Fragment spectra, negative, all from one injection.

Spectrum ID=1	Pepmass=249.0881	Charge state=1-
118.0662	4
128.0508	9 <C9H6N- (C3H7NO4 lost)>
131.0378	4
144.0456	32 <C9H6NO- (C3H7NO3 lost)>
146.0613	35 <C9H8NO- (C3H5NO3 lost)>
172.0405	4 <C10H6NO2- (C2H7NO2 lost)>
190.0511	100 <C10H8NO3- (C2H5NO lost)>
202.0788	8
249.0880	20 <C12H13N2O4- (precursor)>
$$$$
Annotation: The ion is C12H13N2O4-. Class: Organooxygen compounds.

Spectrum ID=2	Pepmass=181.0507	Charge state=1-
59.0139	82 <C2H3O2- (C7H6O2 lost)>
71.0139	74 <C3H3O2- (C6H6O2 lost)>
73.0296	16 <C3H5O2- (C6H4O2 lost)>
85.0295	20 <C4H5O2- (C5H4O2 lost)>
89.0244	95 <C3H5O3- (C6H4O lost)>
101.0245	100 <C4H5O3- (C5H4O lost)>
119.0350	25
131.0352	11 <C5H7O4- (C4H2 lost)>
163.0611	37
181.0511	38 <C9H9O4- (precursor)>
$$$$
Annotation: The ion is C9H9O4-.

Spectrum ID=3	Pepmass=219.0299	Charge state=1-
131.0503	22 <C9H7O- (C2O4 lost)>
175.0401	100 <C10H7O3- (CO2 lost)>
202.0788	5
219.0300	52 <C11H7O5- (precursor)>
$$$$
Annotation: Likely formula C11H8O5 ([M-H]-, ion C11H7O5-).
Ranked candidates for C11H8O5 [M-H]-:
- 7-Hydroxy-2-methyl-4-oxo-4H-1-benzopyran-5-carboxylic acid, Cc1cc(=O)c2c(C(=O)O)cc(O)cc2o1, p=0.15
- 7-Hydroxycoumarin-4-acetic acid, O=C(O)Cc1cc(=O)oc2cc(O)ccc12, p=0.07
- something else, p=0.78

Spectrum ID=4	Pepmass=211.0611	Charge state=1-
122.0375	47 <C7H6O2-•>
137.0610	100 <C8H9O2- (C2H2O3 lost)>
167.0715	18 <C9H11O3- (CO2 lost)>
202.0788	9
211.0614	78 <C10H11O5- (precursor)>
$$$$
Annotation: The ion is C10H11O5-. Class: Benzene and substituted derivatives.

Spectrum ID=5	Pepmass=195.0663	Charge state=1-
71.0503	7 <C4H7O- (C6H4O3 lost)>
79.0190	66 <C5H3O- (C5H8O3 lost)>
95.0503	5 <C6H7O- (C4H4O3 lost)>
107.0503	15 <C7H7O- (C3H4O3 lost)>
109.0659	14 <C7H9O- (C3H2O3 lost)>
151.0405	26 <C8H7O3- (C2H4O lost)>
151.0766	65 <C9H11O2- (CO2 lost)>
153.0558	10 <C8H9O3- (C2H2O lost)>
195.0663	100 <C10H11O4- (precursor)>
$$$$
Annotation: The ion is C10H11O4-.

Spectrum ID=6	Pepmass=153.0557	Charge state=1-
55.0190	2
107.0503	3
109.0660	100 <C7H9O- (CO2 lost)>
153.0558	22 <C8H9O3- (precursor)>
$$$$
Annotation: The ion is C8H9O3-.

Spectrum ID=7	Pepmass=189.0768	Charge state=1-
85.0659	13 <C5H9O- (C3H4O4 lost)>
99.0815	10 <C6H11O- (C2H2O4 lost)>
115.0401	14 <C5H7O3- (C3H6O2 lost)>
127.0765	12 <C7H11O2- (CH2O3 lost)>
129.0558	45 <C6H9O3- (C2H4O2 lost)>
189.0767	100 <C8H13O5- (precursor)>
$$$$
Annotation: The ion is C8H13O5-.

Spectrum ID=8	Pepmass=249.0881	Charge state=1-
58.0299	8 <C2H4NO- (C10H9NO3 lost)>
118.0662	17 <C8H8N- (C4H5NO4 lost)>
128.0506	17 <C9H6N- (C3H7NO4 lost)>
131.0377	15 <C8H5NO-•>
144.0456	100 <C9H6NO- (C3H7NO3 lost)>
146.0612	31 <C9H8NO- (C3H5NO3 lost)>
190.0509	56 <C10H8NO3- (C2H5NO lost)>
$$$$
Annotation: The ion is C12H13N2O4-. Class: Organooxygen compounds.

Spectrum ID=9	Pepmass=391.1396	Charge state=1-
79.0189	15 <C5H3O->
151.0765	20 <C9H11O2->
195.0663	100 <C10H11O4- (C10H12O4 lost)>
202.0788	10
$$$$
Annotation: The ion is C20H23O8-.

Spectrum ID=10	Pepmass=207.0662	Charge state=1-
83.0139	15 <C4H3O2- (C7H8O2 lost)>
123.0453	90 <C7H7O2- (C4H4O2 lost)>
135.0452	12 <C8H7O2- (C3H4O2 lost)>
147.0452	14 <C9H7O2- (C2H4O2 lost)>
149.0245	21 <C8H5O3- (C3H6O lost)>
161.0456	16
165.0558	86 <C9H9O3- (C2H2O lost)>
202.0788	10
207.0665	100 <C11H11O4- (precursor)>
$$$$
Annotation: The ion is C11H11O4-.

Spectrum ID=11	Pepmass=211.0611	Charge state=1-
80.9652	30
85.0295	23 <C4H5O2- (C6H6O3 lost)>
122.0374	100 <C7H6O2-•>
137.0609	67 <C8H9O2- (C2H2O3 lost)>
211.0606	24 <C10H11O5- (precursor)>
$$$$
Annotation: The ion is C10H11O5-. Class: Benzene and substituted derivatives.

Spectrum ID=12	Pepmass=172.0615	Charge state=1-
43.0190	9 <C2H3O- (C5H7NO3 lost)>
74.0248	14 <C2H4NO2- (C5H6O2 lost)>
84.0456	12 <C4H6NO- (C3H4O3 lost)>
112.0405	8 <C5H6NO2- (C2H4O2 lost)>
116.0354	10 <C4H6NO3- (C3H4O lost)>
127.9991	7 <C4H2NO4- (C3H8 lost)>
128.9928	8
130.0511	44 <C5H8NO3- (C2H2O lost)>
130.0873	15
172.0617	100 <C7H10NO4- (precursor)>
$$$$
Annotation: The ion is C7H10NO4-. Class: Carboxylic acids and derivatives.

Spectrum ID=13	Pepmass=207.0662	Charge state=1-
83.0139	14 <C4H3O2- (C7H8O2 lost)>
123.0453	90 <C7H7O2- (C4H4O2 lost)>
147.0453	13 <C9H7O2- (C2H4O2 lost)>
149.0245	20 <C8H5O3- (C3H6O lost)>
161.0456	30
165.0558	91 <C9H9O3- (C2H2O lost)>
207.0665	100 <C11H11O4- (precursor)>
$$$$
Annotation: The ion is C11H11O4-.

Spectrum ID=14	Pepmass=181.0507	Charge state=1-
167.0350	100 <C8H7O4- (CH2 lost)>
168.0383	9
179.0561	28
181.0508	6 <C9H9O4- (precursor)>
$$$$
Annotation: The ion is C9H9O4-.

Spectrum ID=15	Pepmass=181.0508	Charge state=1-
59.0139	71 <C2H3O2- (C7H6O2 lost)>
71.0139	68 <C3H3O2- (C6H6O2 lost)>
73.0295	19 <C3H5O2- (C6H4O2 lost)>
85.0295	19 <C4H5O2- (C5H4O2 lost)>
89.0244	90 <C3H5O3- (C6H4O lost)>
101.0244	100 <C4H5O3- (C5H4O lost)>
113.0247	10 <C5H5O3- (C4H4O lost)>
119.0351	23
131.0349	9 <C5H7O4- (C4H2 lost)>
163.0612	39
$$$$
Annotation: The ion is C9H9O4-.

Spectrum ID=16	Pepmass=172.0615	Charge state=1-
43.0189	8 <C2H3O- (C5H7NO3 lost)>
74.0247	14 <C2H4NO2- (C5H6O2 lost)>
84.0454	11 <C4H6NO- (C3H4O3 lost)>
112.0404	8 <C5H6NO2- (C2H4O2 lost)>
116.0353	10 <C4H6NO3- (C3H4O lost)>
130.0509	46 <C5H8NO3- (C2H2O lost)>
172.0615	100 <C7H10NO4- (precursor)>
$$$$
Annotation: The ion is C7H10NO4-. Class: Carboxylic acids and derivatives.

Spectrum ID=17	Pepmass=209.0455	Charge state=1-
93.0345	6 <C6H5O- (C4H4O4 lost)>
123.0451	21 <C7H7O2- (C3H2O3 lost)>
165.0556	28 <C9H9O3- (CO2 lost)>
202.0788	5
209.0455	100 <C10H9O5- (precursor)>
$$$$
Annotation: Likely formula C10H10O5 ([M-H]-, ion C10H9O5-).

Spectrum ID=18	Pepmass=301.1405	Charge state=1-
129.0671	38 <C5H9N2O2- (C8H12O4 lost)>
171.0775	53 <C7H11N2O3- (C6H10O3 lost)>
189.0881	35 <C7H13N2O4- (C6H8O2 lost)>
301.1404	100 <C13H21N2O6- (precursor)>
$$$$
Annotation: The ion is C13H21N2O6-.

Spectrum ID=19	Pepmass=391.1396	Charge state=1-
79.0189	15 <C5H3O->
151.0765	20 <C9H11O2->
195.0663	100 <C10H11O4- (C10H12O4 lost)>
202.0788	5
$$$$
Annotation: The ion is C20H23O8-.

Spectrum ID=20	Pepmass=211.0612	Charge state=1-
107.0503	3
122.0374	44 <C7H6O2-•>
137.0609	100 <C8H9O2- (C2H2O3 lost)>
167.0715	19 <C9H11O3- (CO2 lost)>
202.0788	9
211.0613	82 <C10H11O5- (precursor)>
$$$$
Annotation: The ion is C10H11O5-. Class: Benzene and substituted derivatives.

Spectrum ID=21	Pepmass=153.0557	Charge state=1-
55.0189	2
107.0502	3
109.0660	100 <C7H9O- (CO2 lost)>
153.0557	23 <C8H9O3- (precursor)>
$$$$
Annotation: The ion is C8H9O3-.

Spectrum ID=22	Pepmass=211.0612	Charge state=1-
80.9651	27
122.0373	100 <C7H6O2-•>
137.0608	74 <C8H9O2- (C2H2O3 lost)>
202.0788	27
211.0609	28 <C10H11O5- (precursor)>
$$$$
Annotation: The ion is C10H11O5-. Class: Benzene and substituted derivatives.

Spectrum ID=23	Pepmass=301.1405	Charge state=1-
116.0717	36 <C5H10NO2- (C8H11NO4 lost)>
185.1659	33 <C10H21N2O- (C3O5 lost)>
202.0788	24
229.1558	100 <C11H21N2O3- (C2O3 lost)>
257.1505	17 <C12H21N2O4- (CO2 lost)>
$$$$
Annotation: Likely formula C13H22N2O6 ([M-H]-, ion C13H21N2O6-). Class: Carboxylic acids and derivatives.

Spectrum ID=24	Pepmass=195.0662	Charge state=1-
71.0502	20 <C4H7O- (C6H4O3 lost)>
79.0189	100 <C5H3O- (C5H8O3 lost)>
107.0502	90 <C7H7O- (C3H4O3 lost)>
109.0658	14 <C7H9O- (C3H2O3 lost)>
151.0400	47 <C8H7O3- (C2H4O lost)>
151.0762	34 <C9H11O2- (CO2 lost)>
195.0658	25 <C10H11O4- (precursor)>
$$$$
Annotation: The ion is C10H11O4-.

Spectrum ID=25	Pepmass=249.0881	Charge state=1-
58.0299	3
118.0662	4 <C8H8N- (C4H5NO4 lost)>
128.0505	9 <C9H6N- (C3H7NO4 lost)>
131.0376	4
144.0455	32 <C9H6NO- (C3H7NO3 lost)>
146.0611	36 <C9H8NO- (C3H5NO3 lost)>
172.0404	4 <C10H6NO2- (C2H7NO2 lost)>
190.0509	100 <C10H8NO3- (C2H5NO lost)>
202.0788	8
249.0880	19 <C12H13N2O4- (precursor)>
$$$$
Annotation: The ion is C12H13N2O4-. Class: Organooxygen compounds.

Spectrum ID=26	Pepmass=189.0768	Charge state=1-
59.0140	5 <C2H3O2- (C6H10O3 lost)>
79.9573	6
99.0816	29 <C6H11O- (C2H2O4 lost)>
127.0765	29 <C7H11O2- (CH2O3 lost)>
129.0558	100 <C6H9O3- (C2H4O2 lost)>
145.0871	5 <C7H13O3- (CO2 lost)>
147.0452	9
171.0665	5 <C8H11O4- (H2O lost)>
189.0765	71 <C8H13O5- (precursor)>
$$$$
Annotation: The ion is C8H13O5-.

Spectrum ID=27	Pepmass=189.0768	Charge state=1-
99.0815	11 <C6H11O- (C2H2O4 lost)>
127.0764	14 <C7H11O2- (CH2O3 lost)>
129.0557	48 <C6H9O3- (C2H4O2 lost)>
171.0660	4 <C8H11O4- (H2O lost)>
189.0766	100 <C8H13O5- (precursor)>
$$$$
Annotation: The ion is C8H13O5-.

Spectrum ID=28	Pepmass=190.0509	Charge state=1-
118.0663	14 <C8H8N- (C2O3 lost)>
128.0506	11 <C9H6N- (CH2O3 lost)>
131.0377	13 <C8H5NO-•>
144.0455	100 <C9H6NO- (CH2O2 lost)>
146.0611	20 <C9H8NO- (CO2 lost)>
$$$$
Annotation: The ion is C10H8NO3-.

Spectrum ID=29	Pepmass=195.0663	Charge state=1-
71.0502	6 <C4H7O- (C6H4O3 lost)>
79.0189	58 <C5H3O- (C5H8O3 lost)>
95.0501	5 <C6H7O- (C4H4O3 lost)>
107.0502	4 <C7H7O- (C3H4O3 lost)>
109.0658	13 <C7H9O- (C3H2O3 lost)>
139.0401	7 <C7H7O3- (C3H4O lost)>
151.0406	14 <C8H7O3- (C2H4O lost)>
151.0764	68 <C9H11O2- (CO2 lost)>
153.0558	8 <C8H9O3- (C2H2O lost)>
195.0661	100 <C10H11O4- (precursor)>
$$$$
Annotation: The ion is C10H11O4-.

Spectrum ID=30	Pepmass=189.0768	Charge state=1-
99.0815	11 <C6H11O- (C2H2O4 lost)>
127.0765	14 <C7H11O2- (CH2O3 lost)>
129.0558	50 <C6H9O3- (C2H4O2 lost)>
145.0871	3 <C7H13O3- (CO2 lost)>
171.0661	4 <C8H11O4- (H2O lost)>
189.0767	100 <C8H13O5- (precursor)>
$$$$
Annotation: The ion is C8H13O5-.

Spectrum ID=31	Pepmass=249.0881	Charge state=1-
118.0664	4 <C8H8N- (C4H5NO4 lost)>
128.0507	10 <C9H6N- (C3H7NO4 lost)>
131.0377	4
144.0456	32 <C9H6NO- (C3H7NO3 lost)>
146.0613	35 <C9H8NO- (C3H5NO3 lost)>
172.0406	5 <C10H6NO2- (C2H7NO2 lost)>
190.0511	100 <C10H8NO3- (C2H5NO lost)>
202.0788	9
249.0882	19 <C12H13N2O4- (precursor)>
$$$$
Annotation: The ion is C12H13N2O4-. Class: Organooxygen compounds.

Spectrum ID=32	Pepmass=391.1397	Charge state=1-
79.0189	18 <C5H3O->
151.0764	22 <C9H11O2->
195.0663	100 <C10H11O4- (C10H12O4 lost)>
202.0788	5
$$$$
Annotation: The ion is C20H23O8-.

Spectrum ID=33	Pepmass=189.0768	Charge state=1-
99.0815	11 <C6H11O- (C2H2O4 lost)>
127.0764	13 <C7H11O2- (CH2O3 lost)>
129.0557	47 <C6H9O3- (C2H4O2 lost)>
171.0659	4 <C8H11O4- (H2O lost)>
189.0763	100 <C8H13O5- (precursor)>
$$$$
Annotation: The ion is C8H13O5-.

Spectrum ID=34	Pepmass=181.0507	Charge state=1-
59.0139	85 <C2H3O2- (C7H6O2 lost)>
71.0139	73 <C3H3O2- (C6H6O2 lost)>
73.0295	21 <C3H5O2- (C6H4O2 lost)>
85.0295	20 <C4H5O2- (C5H4O2 lost)>
89.0244	97 <C3H5O3- (C6H4O lost)>
101.0244	100 <C4H5O3- (C5H4O lost)>
113.0244	13 <C5H5O3- (C4H4O lost)>
119.0350	26
163.0612	45
181.0511	37 <C9H9O4- (precursor)>
$$$$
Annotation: The ion is C9H9O4-.

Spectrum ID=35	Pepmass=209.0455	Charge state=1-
93.0346	6 <C6H5O- (C4H4O4 lost)>
123.0453	22 <C7H7O2- (C3H2O3 lost)>
165.0558	27 <C9H9O3- (CO2 lost)>
202.0788	6
209.0457	100 <C10H9O5- (precursor)>
$$$$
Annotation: Likely formula C10H10O5 ([M-H]-, ion C10H9O5-).

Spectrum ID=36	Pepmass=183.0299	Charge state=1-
79.0189	37 <C5H3O- (C3H4O4 lost)>
139.0401	100 <C7H7O3- (CO2 lost)>
183.0299	92 <C8H7O5- (precursor)>
$$$$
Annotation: Likely formula C8H8O5 ([M-H]-, ion C8H7O5-).

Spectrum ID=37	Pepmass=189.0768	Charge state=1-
99.0815	12 <C6H11O- (C2H2O4 lost)>
127.0765	14 <C7H11O2- (CH2O3 lost)>
129.0558	53 <C6H9O3- (C2H4O2 lost)>
189.0766	100 <C8H13O5- (precursor)>
$$$$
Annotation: The ion is C8H13O5-.

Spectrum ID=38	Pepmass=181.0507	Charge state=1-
59.0139	76 <C2H3O2- (C7H6O2 lost)>
71.0139	73 <C3H3O2- (C6H6O2 lost)>
73.0295	18 <C3H5O2- (C6H4O2 lost)>
85.0295	17 <C4H5O2- (C5H4O2 lost)>
89.0244	96 <C3H5O3- (C6H4O lost)>
101.0244	100 <C4H5O3- (C5H4O lost)>
113.0243	12 <C5H5O3- (C4H4O lost)>
119.0350	20
131.0349	9 <C5H7O4- (C4H2 lost)>
163.0612	38
$$$$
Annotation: The ion is C9H9O4-.
